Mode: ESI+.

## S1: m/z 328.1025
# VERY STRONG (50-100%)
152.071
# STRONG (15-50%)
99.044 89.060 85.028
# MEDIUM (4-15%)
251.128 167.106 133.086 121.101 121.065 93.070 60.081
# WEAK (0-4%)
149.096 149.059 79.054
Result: Ion formula C14H18NO8+; adduct and structure open. Likely class: Organooxygen compounds. Confidence 1.00. RT = 2.1 min.
Annotated peaks: 60.081 C3H10N+ | 85.028 C4H5O2+ | 89.060 C4H9O2+ | 93.070 C7H9+ | 99.044 C5H7O2+ | 121.065 C8H9O+ | 121.101 C9H13+ | 133.086 C6H13O3+ | 152.071 C8H10NO2+ | 167.106 C10H15O2+

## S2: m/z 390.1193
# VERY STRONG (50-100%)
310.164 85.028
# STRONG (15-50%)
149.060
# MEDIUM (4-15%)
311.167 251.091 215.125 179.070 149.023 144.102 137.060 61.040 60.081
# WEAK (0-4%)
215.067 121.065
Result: Likely formula C16H23NO8S ([M+H]+, ion C16H24NO8S+). Confidence 0.90. RT = 2.1 min.
Possible structures for C16H23NO8S [M+H]+ (probability): C[N+](C)(C)CC(CC(=O)[O-])OC(=O)CCc1cccc(OS(=O)(=O)O)c1 (in silico): 0.16 | not listed: 0.84
Annotated peaks: 60.081 C3H10N+ | 85.028 C4H5O2+ | 137.060 C8H9O2+ | 144.102 C7H14NO2+ | 149.023 C8H5O3+ | 149.060 C9H9O2+ | 179.070 C10H11O3+ | 251.091 C13H15O5+ | 310.164 C16H24NO5+ (SO3 lost)

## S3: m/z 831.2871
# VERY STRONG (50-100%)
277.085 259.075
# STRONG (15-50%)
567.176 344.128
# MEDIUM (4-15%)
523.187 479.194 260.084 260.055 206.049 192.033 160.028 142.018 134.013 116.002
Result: Unassigned. RT = 1.5 min

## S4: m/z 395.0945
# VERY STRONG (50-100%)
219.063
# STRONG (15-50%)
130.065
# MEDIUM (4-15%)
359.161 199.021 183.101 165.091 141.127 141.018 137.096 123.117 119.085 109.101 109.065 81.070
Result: Likely formula C16H20O10 ([M+Na]+, ion C16H20NaO10+). Likely class: Organooxygen compounds. Confidence 0.96. RT = 2.3 min.
Annotated peaks: 81.070 C6H9+ | 109.065 C7H9O+ | 109.101 C8H13+ | 119.085 C9H11+ | 123.117 C9H15+ | 137.096 C9H13O+ | 141.018 C6H5O4+ | 141.127 C9H17O+ | 165.091 C10H13O2+ | 183.101 C10H15O3+ | 199.021 C6H8NaO6+ | 219.063 C10H12NaO4+

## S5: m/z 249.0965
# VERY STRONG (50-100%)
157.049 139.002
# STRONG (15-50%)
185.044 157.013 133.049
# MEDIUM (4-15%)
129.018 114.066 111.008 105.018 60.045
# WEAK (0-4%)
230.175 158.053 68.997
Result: Likely formula C10H16O7 ([M+H]+, ion C10H17O7+). Likely class: Carboxylic acids and derivatives. Confidence 1.00. RT = 2.6 min.
Possible structures for C10H16O7 [M+H]+ (probability): 5-ethoxy-3-ethoxycarbonyl-3-hydroxy-5-oxopentanoic acid, CCOC(=O)CC(O)(CC(=O)O)C(=O)OCC: 0.30 | CCOC(=O)CC(O)(CC(=O)OCC)C(=O)O: 0.29 | 2-ethoxy-2-(2-ethoxy-2-oxoethyl)butanedioic acid, CCOC(=O)CC(CC(=O)O)(OCC)C(=O)O: 0.05 | not listed: 0.36
Annotated peaks: 105.018 C3H5O4+ | 111.008 C5H3O3+ | 129.018 C5H5O4+ | 133.049 C5H9O4+ | 157.049 C7H9O4+ (C3H8O3 lost) | 185.044 C8H9O5+ (C2H8O2 lost)

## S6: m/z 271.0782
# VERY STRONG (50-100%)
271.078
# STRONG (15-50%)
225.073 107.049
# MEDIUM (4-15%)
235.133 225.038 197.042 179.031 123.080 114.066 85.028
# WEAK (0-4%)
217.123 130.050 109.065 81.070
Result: Likely formula C10H16O7 ([M+Na]+, ion C10H16NaO7+). Confidence 0.95. RT = 2.6 min.
Possible structures for C10H16O7 [M+Na]+ (probability): CCOC(=O)CC(O)(CC(=O)OCC)C(=O)O: 0.26 | 5-ethoxy-3-ethoxycarbonyl-3-hydroxy-5-oxopentanoic acid, CCOC(=O)CC(O)(CC(=O)O)C(=O)OCC: 0.12 | not listed: 0.62
Annotated peaks: 81.070 C6H9+ | 85.028 C4H5O2+ | 107.049 C7H7O+ | 109.065 C7H9O+ | 123.080 C8H11O+ | 179.031 C7H8NaO4+ (C3H8O3 lost) | 197.042 C7H10NaO5+ (C3H6O2 lost) | 225.073 C9H14NaO5+ (CH2O2 lost) | 271.078 precursor

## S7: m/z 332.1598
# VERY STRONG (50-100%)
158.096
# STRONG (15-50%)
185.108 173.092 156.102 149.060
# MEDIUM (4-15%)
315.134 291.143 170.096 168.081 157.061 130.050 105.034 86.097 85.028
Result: Best ion formula, uncertain: C17H22N3O4+. Confidence 0.59. RT = 1.3 min.
Annotated peaks: 85.028 C4H5O2+ | 86.097 C5H12N+ | 105.034 C7H5O+ | 130.050 C5H8NO3+ | 149.060 C9H9O2+ | 156.102 C8H14NO2+ | 157.061 C6H9N2O3+ | 158.096 C11H12N+ | 168.081 C12H10N+ | 170.096 C12H12N+ | 173.092 C7H13N2O3+ | 185.108 C12H13N2+ | 315.134 C17H19N2O4+ (NH3 lost)

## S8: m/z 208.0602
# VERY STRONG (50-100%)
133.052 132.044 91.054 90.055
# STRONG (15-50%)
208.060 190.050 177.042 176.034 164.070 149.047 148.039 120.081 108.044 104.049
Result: Ion formula C10H10NO4+; adduct and structure open. Confidence 1.00. RT = 2.5 min.
Annotated peaks: 91.054 C7H7+ | 104.049 C7H6N+ | 108.044 C6H6NO+ | 120.081 C8H10N+ (C2O4 lost) | 132.044 C8H6NO+ (C2H4O3 lost) | 133.052 C8H7NO+• | 148.039 C8H6NO2+ (C2H4O2 lost) | 149.047 C8H7NO2+• | 164.070 C9H10NO2+ (CO2 lost) | 176.034 C9H6NO3+ (CH4O lost) | 177.042 C9H7NO3+• | 190.050 C10H8NO3+ (H2O lost) | 208.060 precursor

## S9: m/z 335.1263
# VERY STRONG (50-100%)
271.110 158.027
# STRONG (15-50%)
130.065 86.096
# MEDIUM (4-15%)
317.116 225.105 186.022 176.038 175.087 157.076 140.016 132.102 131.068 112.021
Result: Likely formula C13H22N2O6S ([M+H]+, ion C13H23N2O6S+). Likely class: Carboxylic acids and derivatives. Confidence 0.95. RT = 2.4 min.
Annotated peaks: 86.096 C5H12N+ | 112.021 C5H6NS+ | 130.065 C9H8N+ | 132.102 C6H14NO2+ | 140.016 C6H6NOS+ | 157.076 C10H9N2+ | 158.027 C6H8NO2S+ | 175.087 C10H11N2O+ | 176.038 C6H10NO3S+ | 186.022 C7H8NO3S+ | 225.105 C11H17N2OS+ | 271.110 C12H19N2O3S+ (CH2O2 + H2O lost) | 317.116 C13H21N2O5S+ (H2O lost)

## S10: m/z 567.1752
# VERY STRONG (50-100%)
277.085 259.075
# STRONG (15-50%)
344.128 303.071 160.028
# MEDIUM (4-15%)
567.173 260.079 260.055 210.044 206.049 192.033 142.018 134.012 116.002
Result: Unassigned. RT = 1.4 min

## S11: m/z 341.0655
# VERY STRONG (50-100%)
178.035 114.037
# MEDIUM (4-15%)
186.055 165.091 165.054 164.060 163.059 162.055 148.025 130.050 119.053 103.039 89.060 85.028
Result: Likely formula C11H20N2O4S3 ([M+H]+, ion C11H21N2O4S3+). Likely class: Carboxylic acids and derivatives. Confidence 0.98. RT = 2.1 min.
Possible structures for C11H20N2O4S3 [M+H]+ (probability): Thujan-3-ol, CC(=O)NC(CSC(S)=NCCCC[S+](C)[O-])C(=O)O: 0.49 | not listed: 0.51
Annotated peaks: 85.028 C4H5O2+ | 89.060 C4H9O2+ | 103.039 C4H7O3+ | 114.037 C5H8NS+ | 119.053 C5H11OS+ | 130.050 C5H8NO3+ | 148.025 C5H10NS2+ | 162.055 C9H8NO2+ | 165.054 C9H9O3+ | 165.091 C10H13O2+ | 178.035 C6H12NOS2+ | 186.055 C11H8NO2+

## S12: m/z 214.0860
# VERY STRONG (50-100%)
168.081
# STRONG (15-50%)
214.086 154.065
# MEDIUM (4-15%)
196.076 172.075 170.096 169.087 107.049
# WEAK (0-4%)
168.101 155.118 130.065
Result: Ion formula C13H12NO2+; adduct and structure open. Confidence 0.98. RT = 1.7 min.
Annotated peaks: 107.049 C7H7O+ | 154.065 C11H8N+ (C2H4O2 lost) | 168.081 C12H10N+ (CH2O2 lost) | 170.096 C12H12N+ (CO2 lost) | 172.075 C11H10NO+ (C2H2O lost) | 196.076 C13H10NO+ (H2O lost) | 214.086 precursor

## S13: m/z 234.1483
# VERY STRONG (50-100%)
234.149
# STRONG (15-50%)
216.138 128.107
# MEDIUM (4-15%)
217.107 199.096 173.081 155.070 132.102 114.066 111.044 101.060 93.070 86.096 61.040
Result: Ion formula C14H20NO2+; adduct and structure open. Confidence 0.98. RT = 2.1 min.
Annotated peaks: 86.096 C5H12N+ | 93.070 C7H9+ | 101.060 C5H9O2+ | 111.044 C6H7O2+ | 128.107 C7H14NO+ | 132.102 C6H14NO2+ | 216.138 C14H18NO+ (H2O lost) | 234.149 precursor

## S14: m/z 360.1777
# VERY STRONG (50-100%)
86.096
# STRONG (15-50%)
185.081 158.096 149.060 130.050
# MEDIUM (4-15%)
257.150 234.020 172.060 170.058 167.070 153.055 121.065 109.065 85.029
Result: Likely formula C15H25N3O7 ([M+H]+, ion C15H26N3O7+). Confidence 0.92. RT = 1.7 min.
Possible structures for C15H25N3O7 [M+H]+ (probability): CC(=O)NC(CCC(=O)NC(CC(C)C)C(=O)NCC(=O)O)C(=O)O (in silico): 0.12 | not listed: 0.88
Annotated peaks: 85.029 C4H5O2+ | 86.096 C5H12N+ | 109.065 C7H9O+ | 121.065 C8H9O+ | 130.050 C5H8NO3+ | 149.060 C9H9O2+ | 153.055 C8H9O3+ | 158.096 C11H12N+ | 167.070 C9H11O3+ | 172.060 C7H10NO4+ | 185.081 C9H13O4+ | 257.150 C12H21N2O4+

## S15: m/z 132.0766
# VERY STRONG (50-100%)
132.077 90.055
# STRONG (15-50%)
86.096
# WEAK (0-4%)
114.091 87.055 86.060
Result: Creatine, CN(CC(=O)O)C(=N)N or a close isomer (C4H9N3O2, [M+H]+). Likely class: Carboxylic acids and derivatives. Confidence 0.91. RT = 1.3 min.
Possible structures for C4H9N3O2 [M+H]+ (probability): Creatine, CN(CC(=O)O)C(=N)N: 0.47 | not listed: 0.53
Annotated peaks: 90.055 C3H8NO2+ (CH2N2 lost) | 132.077 precursor

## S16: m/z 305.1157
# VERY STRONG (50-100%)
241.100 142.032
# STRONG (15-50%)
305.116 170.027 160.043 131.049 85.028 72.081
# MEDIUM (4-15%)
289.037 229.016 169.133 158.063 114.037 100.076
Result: Ion formula C12H21N2O5S+; adduct and structure open. Likely class: Carboxylic acids and derivatives. Confidence 0.99. RT = 2.0 min.
Annotated peaks: 72.081 C4H10N+ | 85.028 C4H5O2+ | 100.076 C5H10NO+ | 114.037 C5H8NS+ | 131.049 C9H7O+ | 142.032 C6H8NOS+ | 158.063 C7H12NOS+ | 160.043 C6H10NO2S+ | 169.133 C9H17N2O+ | 170.027 C7H8NO2S+ | 241.100 C11H17N2O2S+ (CH2O2 + H2O lost) | 305.116 precursor

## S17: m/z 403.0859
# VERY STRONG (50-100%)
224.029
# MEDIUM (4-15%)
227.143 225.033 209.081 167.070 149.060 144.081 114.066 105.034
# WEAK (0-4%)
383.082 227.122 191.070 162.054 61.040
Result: Not annotated. RT = 1.3 min

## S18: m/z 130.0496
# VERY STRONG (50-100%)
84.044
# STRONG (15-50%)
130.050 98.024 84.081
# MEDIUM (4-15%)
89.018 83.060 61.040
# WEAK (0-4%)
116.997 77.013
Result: Ion formula C5H8NO3+; adduct and structure open. Possibly formed in the source. Confidence 1.00. RT = 1.4 min.
Annotated peaks: 84.044 C4H6NO+ (CH2O2 lost) | 98.024 C4H4NO2+ (CH4O lost) | 130.050 precursor

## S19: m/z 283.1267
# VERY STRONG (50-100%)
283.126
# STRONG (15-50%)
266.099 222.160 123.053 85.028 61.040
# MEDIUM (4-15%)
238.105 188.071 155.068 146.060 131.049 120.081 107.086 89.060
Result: Likely formula C11H20N2O5 ([M+Na]+, ion C11H20N2NaO5+). Likely class: Carboxylic acids and derivatives. Confidence 0.94. RT = 2.2 min.
Possible structures for C11H20N2O5 [M+Na]+ (probability): NC(=O)CCC(NC(=O)CCCCCO)C(=O)O (in silico): 0.09 | 5-amino-2-[(2-butoxyacetyl)amino]-5-oxopentanoic acid, CCCCOCC(=O)NC(CCC(N)=O)C(=O)O: 0.04 | not listed: 0.87
Annotated peaks: 85.028 C4H5O2+ | 89.060 C4H9O2+ | 107.086 C8H11+ | 120.081 C8H10N+ | 123.053 C4H8N2NaO+ | 131.049 C9H7O+ | 146.060 C9H8NO+ | 155.068 C6H12NaO3+ | 188.071 C11H10NO2+ (H10NNaO3 lost) | 238.105 C10H17NNaO4+ (CH3NO lost) | 266.099 C11H17NNaO5+ (NH3 lost) | 283.126 precursor

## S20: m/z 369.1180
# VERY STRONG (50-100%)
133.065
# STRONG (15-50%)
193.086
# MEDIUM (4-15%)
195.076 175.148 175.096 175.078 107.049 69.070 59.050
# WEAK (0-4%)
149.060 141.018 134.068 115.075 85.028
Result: Ion formula C17H21O9+; adduct and structure open. Confidence 1.00. RT = 2.0 min.
Possible structures (probability): 5-(3'-hydroxyphenyl)-gamma-valerolactone-3'-O-glucuronide, O=C1CCC(Cc2cccc(OC3OC(C(=O)O)C(O)C(O)C3O)c2)O1 as [M+H]+: 0.18 | 5-(4'-hydroxyphenyl)-gamma-valerolactone 4'-glucuronide, O=C1CCC(Cc2ccc(OC3OC(C(=O)O)C(O)C(O)C3O)cc2)O1 as [M+H]+: 0.08 | O=C(CCC(O)Cc1cccc(O)c1)OC1OC(C(=O)O)C(O)C(O)C1O as [M+H-H2O]+: 0.04 | not listed: 0.70
Annotated peaks: 59.050 C3H7O+ | 69.070 C5H9+ | 107.049 C7H7O+ | 133.065 C9H9O+ | 175.096 C8H15O4+ | 175.148 C13H19+ | 193.086 C11H13O3+

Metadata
Sample origin: Homo sapiens
Acquired on: Q Exactive
Material: urine
Method: C18 RP-UHPLC, positive mode, Q Exactive
Project: IIN - Seed Urine Data
Accession: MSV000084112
